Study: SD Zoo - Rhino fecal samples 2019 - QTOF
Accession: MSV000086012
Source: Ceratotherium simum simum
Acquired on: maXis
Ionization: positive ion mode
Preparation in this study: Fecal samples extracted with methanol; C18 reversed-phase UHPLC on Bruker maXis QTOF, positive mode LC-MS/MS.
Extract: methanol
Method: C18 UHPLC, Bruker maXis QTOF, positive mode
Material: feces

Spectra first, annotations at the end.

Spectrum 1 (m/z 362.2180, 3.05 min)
100.076:26[C5H10NO+] 101.059:25[C5H9O2+] 140.070:30[C7H10NO2+] 152.071:48[C8H10NO2+] 188.093:27[C8H14NO4+ loss of C9H18O3] 266.175:59[C15H24NO3+ loss of C2H8O4] 284.187:37[C15H26NO4+ loss of C2H6O3] 302.197:100[C15H28NO5+ loss of C2H4O2] 326.199:39[C17H28NO5+ loss of 2 H2O] 362.217:57[C17H32NO7+ (precursor)]
Spectrum 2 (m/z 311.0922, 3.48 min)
107.049:14[C7H7O+] 145.066:6[C10H9O+ loss of C8H6O4] 191.085:6[C15H11+ loss of C3H4O5] 211.076:12[C14H11O2+ loss of C4H4O3] 219.081:13[C16H11O+ loss of C2H4O4] 237.091:10[C16H13O2+ loss of C2H2O3] 247.076:100[C17H11O2+ loss of CH2O2 + H2O] 248.079:19 265.085:11[C17H13O3+ loss of CH2O2] 311.091:6[C18H15O5+ (precursor)]
Spectrum 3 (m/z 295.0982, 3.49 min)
211.077:32[C14H11O2+ loss of C4H4O2] 219.078:18 221.093:9 237.091:10[C16H13O2+ loss of C2H2O2] 247.076:100[C17H11O2+ loss of CH4O2] 248.083:20 249.091:12[C17H13O2+ loss of CH2O2] 253.088:22[C16H13O3+ loss of C2H2O] 276.076:13 277.086:18[C18H13O3+ loss of H2O]
Spectrum 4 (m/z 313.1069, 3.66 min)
203.082:14 219.080:13[C16H11O+ loss of C2H6O4] 221.097:30[C16H13O+ loss of C2H4O4] 222.101:9 225.091:18[C15H13O2+ loss of C3H4O3] 231.080:37[C17H11O+ loss of CH6O4] 232.085:8 235.077:9[C16H11O2+ loss of C2H6O3] 249.092:100[C17H13O2+ loss of CH2O2 + H2O] 250.094:8
Spectrum 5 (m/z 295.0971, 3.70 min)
173.060:18[C11H9O2+ loss of C7H6O2] 207.081:23[C15H11O+ loss of C3H4O3] 210.068:16 221.097:42[C16H13O+ loss of C2H2O3] 225.092:53[C15H13O2+ loss of C3H2O2] 249.092:66[C17H13O2+ loss of CH2O2] 267.102:100[C17H15O3+ loss of CO] 268.105:18 277.086:21[C18H13O3+ loss of H2O] 295.097:28[C18H15O4+ (precursor)]
Spectrum 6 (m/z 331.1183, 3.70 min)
173.060:11[C11H9O2+ loss of C7H10O4] 207.081:18[C15H11O+ loss of C3H8O5] 221.096:36[C16H13O+ loss of C2H6O5] 225.092:62[C15H13O2+ loss of C3H6O4] 226.095:10 249.092:57[C17H13O2+ loss of CH6O4] 267.102:100[C17H15O3+ loss of CH2O2 + H2O] 268.105:17 277.086:17[C18H13O3+ loss of 3 H2O] 295.097:24[C18H15O4+ loss of 2 H2O]
Spectrum 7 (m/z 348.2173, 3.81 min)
83.050:4[C5H7O+] 93.071:5[C7H9+] 101.059:9[C5H9O2+] 118.065:10[C8H8N+] 202.159:7[C14H20N+ loss of C6H10O4] 230.154:100[C15H20NO+ loss of C5H10O3] 231.157:18 248.165:20[C15H22NO2+ loss of C5H8O2] 249.168:5 348.217:99[C20H30NO4+ (precursor)]
Spectrum 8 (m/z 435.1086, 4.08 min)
107.050:35[C7H7O+] 311.056:34[C17H11O6+ loss of C7H8O2] 323.054:56[C18H11O6+ loss of C6H8O2] 324.060:16 384.063:10 399.086:38[C24H15O6+ loss of 2 H2O] 402.073:17 417.097:100[C24H17O7+ loss of H2O] 418.101:29 435.108:22[C24H19O8+ (precursor)]
Spectrum 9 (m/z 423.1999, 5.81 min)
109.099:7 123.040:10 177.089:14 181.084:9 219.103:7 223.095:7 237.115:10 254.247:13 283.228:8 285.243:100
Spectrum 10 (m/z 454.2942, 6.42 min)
85.101:4[C6H13+] 95.085:8[C7H11+] 98.984:8[H4O4P+] 155.010:11[C3H8O5P+] 209.079:4 239.235:5[C16H31O+] 282.279:17[C18H36NO+ loss of C3H9O6P] 313.275:100[C19H37O3+ loss of C2H8NO4P] 314.279:25 397.201:6
Spectrum 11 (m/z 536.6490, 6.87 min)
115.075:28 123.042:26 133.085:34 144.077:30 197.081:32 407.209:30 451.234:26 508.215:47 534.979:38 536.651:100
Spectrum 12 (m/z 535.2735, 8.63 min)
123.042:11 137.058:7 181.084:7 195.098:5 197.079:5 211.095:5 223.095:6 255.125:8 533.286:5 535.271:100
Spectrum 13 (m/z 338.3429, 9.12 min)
83.086:92[C6H11+] 93.070:48[C7H9+] 95.085:67[C7H11+] 97.101:100[C7H13+] 100.076:53[C5H10NO+] 107.086:54[C8H11+] 121.101:65[C9H13+] 135.117:81[C10H15+] 149.133:61[C11H17+ loss of C11H27NO] 338.343:58[C22H44NO+ (precursor)]
Spectrum 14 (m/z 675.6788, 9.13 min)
97.100:6[C7H13+] 109.101:6[C8H13+] 111.117:6[C8H15+] 135.116:6[C10H15+] 149.134:6 303.306:18[C22H39+] 321.315:27[C22H41O+] 322.320:8 338.343:100[C22H44NO+] 339.346:27
Spectrum 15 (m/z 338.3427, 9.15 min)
69.070:60[C5H9+] 83.086:100[C6H11+] 95.086:75[C7H11+] 97.101:100[C7H13+] 100.076:60[C5H10NO+] 107.086:61[C8H11+] 111.081:61[C7H11O+] 121.101:79[C9H13+] 135.117:97[C10H15+] 149.133:71[C11H17+ loss of C11H27NO]
Spectrum 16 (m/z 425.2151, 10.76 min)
123.042:67 179.067:40 181.085:51 193.083:39 195.099:58 223.095:46 235.130:41[C12H20NaO3+ loss of C8H14O5] 237.110:100 295.152:48[C14H24NaO5+ loss of C6H10O3] 423.234:39
Spectrum 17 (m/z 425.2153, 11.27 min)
123.041:79 137.056:30 179.069:44 181.085:47 195.099:37 209.078:36 223.095:33 237.110:100 295.151:45[C14H24NaO5+ loss of C6H10O3] 425.212:30[C20H34NaO8+ (precursor)]

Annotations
1 (362.2180): Ion C17H32NO7+, likely [M+H]+ of C17H31NO7; structure open.
2 (311.0922): Ion C18H15O5+, likely [M+H]+ of C18H14O5; structure open. Estimated probability 0.88.
3 (295.0982): Ion formula C18H15O4+; adduct and structure open. Estimated probability 0.99.
4 (313.1069): Ion C18H17O5+, likely [M+H]+ of C18H16O5; structure open.
5 (295.0971): Ion formula C18H15O4+; adduct and structure open. Estimated probability 1.00.
6 (331.1183): Ion C18H19O6+, likely [M+H]+ of C18H18O6; structure open. Estimated probability 1.00.
7 (348.2173): Ion formula C20H30NO4+; adduct and structure open.
8 (435.1086): Ion C24H19O8+, likely [M+H]+ of C24H18O8; structure open. Estimated probability 0.93.
9 (423.1999): Not annotated.
10 (454.2942): Level 3: LPE 16:0 | C21H44NO7P | [M+H]+.
11 (536.6490): No confident match or formula.
12 (535.2735): Best formula C28H37F3N4OS as [M+H]+; not identified further.
13 (338.3429): Ion formula C22H44NO+; adduct and structure open. Class: Fatty Acyls. Estimated probability 1.00.
14 (675.6788): Ion formula C44H87N2O2+; adduct and structure open. Class: Fatty Acyls.
15 (338.3427): FA 22:1 amide, C22H43NO, [M+H]+ (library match). (fatty acid amide)
16 (425.2151): Ion C20H34NaO8+, likely [M+Na]+ of C20H34O8; structure open.
17 (425.2153): Ion C20H34NaO8+, likely [M+Na]+ of C20H34O8; structure open.
